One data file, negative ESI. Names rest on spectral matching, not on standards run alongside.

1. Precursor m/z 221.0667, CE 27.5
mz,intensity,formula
59.014,100,C2H3O2-
71.014,44,C3H3O2-
72.993,4,C2HO3-
73.030,36,C3H5O2-
83.014,9,C4H3O2-
85.030,20,C4H5O2-
87.009,10,C3H3O3-
89.025,9,C3H5O3-
101.025,31,C4H5O3-
113.025,35,C5H5O3-
131.035,6,C5H7O4- (loss of C3H6O3)
206.022,6,
221.066,12,C8H13O7- (precursor)
Assignment: Ion C8H13O7-, likely [M-H]- of C8H14O7; structure open. (p = 0.97).
Candidates for C8H14O7 [M-H]-, with the chance of each: CC(=O)OC(C(=O)CO)C(O)C(O)CO (in silico), p=0.11 | [(3S,4R,5R)-3,4,5,6-tetrahydroxy-2-oxohexyl] acetate, CC(=O)OCC(=O)C(O)C(O)C(O)CO, p=0.03 | other, p=0.86

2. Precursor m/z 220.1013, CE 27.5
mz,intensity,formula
119.050,7,C8H7O-
133.069,100,C6H13OS- (loss of C3H5NO2)
161.028,4,C6H9O3S- (loss of C3H9N)
220.101,6,C9H18NO3S- (precursor)
Assignment: Ion C9H18NO3S-, likely [M-H]- of C9H19NO3S; structure open. (p = 0.97).

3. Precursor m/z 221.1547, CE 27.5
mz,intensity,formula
59.014,1,C2H3O2-
127.076,1,C7H11O2- (loss of C7H10)
151.076,1,C9H11O2- (loss of C5H10)
164.084,2,C10H12O2-•
205.124,2,C13H17O2- (loss of CH4)
206.127,1,
207.139,2,C13H19O2- (loss of CH2)
221.155,100,C14H21O2- (precursor)
Assignment: Composition C14H21O2-; not identified further. Likely class: Benzene and substituted derivatives. (p = 0.90).

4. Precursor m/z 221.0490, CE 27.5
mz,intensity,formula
59.014,5,C2H3O2-
101.007,24,C4H5OS-
111.045,12,C6H7O2-
113.025,5,C5H5O3-
131.054,16,C6H11OS- (loss of C2H2O4)
133.066,4,
159.049,19,C7H11O2S- (loss of CH2O3)
161.028,100,C6H9O3S- (loss of C2H4O2)
177.059,5,C7H13O3S- (loss of CO2)
203.039,8,C8H11O4S- (loss of H2O)
221.049,65,C8H13O5S- (precursor)
Assignment: Composition C8H13O5S-; not identified further. Likely class: Hydroxy acids and derivatives. (p = 1.00).

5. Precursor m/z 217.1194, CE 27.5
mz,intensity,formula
59.014,48,C2H3O2-
73.041,13,C2H5N2O-
88.040,10,C3H6NO2-
130.087,84,C6H12NO2- (loss of C3H5NO2)
143.119,22,C7H15N2O- (loss of C2H2O3)
146.082,5,C6H12NO3- (loss of C3H5NO)
174.993,14,
187.109,100,C8H15N2O3- (loss of CH2O)
217.119,43,C9H17N2O4- (precursor)
Assignment: Ion C9H17N2O4-, likely [M-H]- of C9H18N2O4; structure open. Likely class: Carboxylic acids and derivatives. (p = 1.00).
Candidates for C9H18N2O4 [M-H]-, with the chance of each: Serylleucine, CC(C)CC(NC(=O)C(N)CO)C(=O)O, p=0.06 | Ser-Ile, CCC(C)C(NC(=O)C(N)CO)C(=O)O, p=0.05 | other, p=0.89

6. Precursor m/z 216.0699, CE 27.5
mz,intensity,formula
72.004,25,
73.983,7,
82.066,14,C5H8N-
84.046,6,C4H6NO-
85.012,4,C4H5S-
87.027,6,C4H7S-
116.051,5,C8H6N-
124.077,52,C7H10NO- (loss of C2H4O2S)
126.056,8,C6H8NO2- (loss of C3H6OS)
174.059,100,C7H12NO2S- (loss of C2H2O)
216.070,57,C9H14NO3S- (precursor)
Assignment: Ion C9H14NO3S-, likely [M-H]- of C9H15NO3S; structure open. Likely class: Carboxylic acids and derivatives. (p = 0.78).

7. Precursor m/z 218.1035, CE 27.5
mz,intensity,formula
71.014,11,C3H3O2-
71.050,19,C4H7O- (piece *C(C)(C)CO)
88.040,100,C3H6NO2-
99.045,6,C5H7O2-
146.082,50,C6H12NO3- (piece *NC(=O)C(O)C(C)(C)CO)
218.103,27,C9H16NO5- (precursor)
Assignment: Level 2: pantothenic acid | C9H17NO5 | [M-H]- | CC(C)(CO)C(O)C(=O)NCCC(=O)O. Compound class: Organic oxygen compounds / Organooxygen compounds.

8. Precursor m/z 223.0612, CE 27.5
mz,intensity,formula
93.035,6,C6H5O-
121.030,33,C7H5O2-
135.045,5,C8H7O2- (loss of C3H4O3)
147.045,4,
149.024,100,C8H5O3- (loss of C3H6O2)
152.011,6,
163.040,6,C9H7O3- coumarate
164.048,54,C9H8O3-•
165.019,4,C8H5O4- (loss of C3H6O)
179.072,6,C10H11O3- (loss of CO2)
193.014,21,C9H5O5- (loss of C2H6)
208.038,28,C10H8O5-•
223.061,29,C11H11O5- (precursor)
Assignment: [M-H]- of Sinapic acid (C11H12O5); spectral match. COc1cc(C=CC(=O)O)cc(OC)c1O.

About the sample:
Study organism: Raphanus sativus
Acquired on: Q Exactive
Data set: Reference metabolome of Raphanus sativus, several tissues, redundant spectra removed
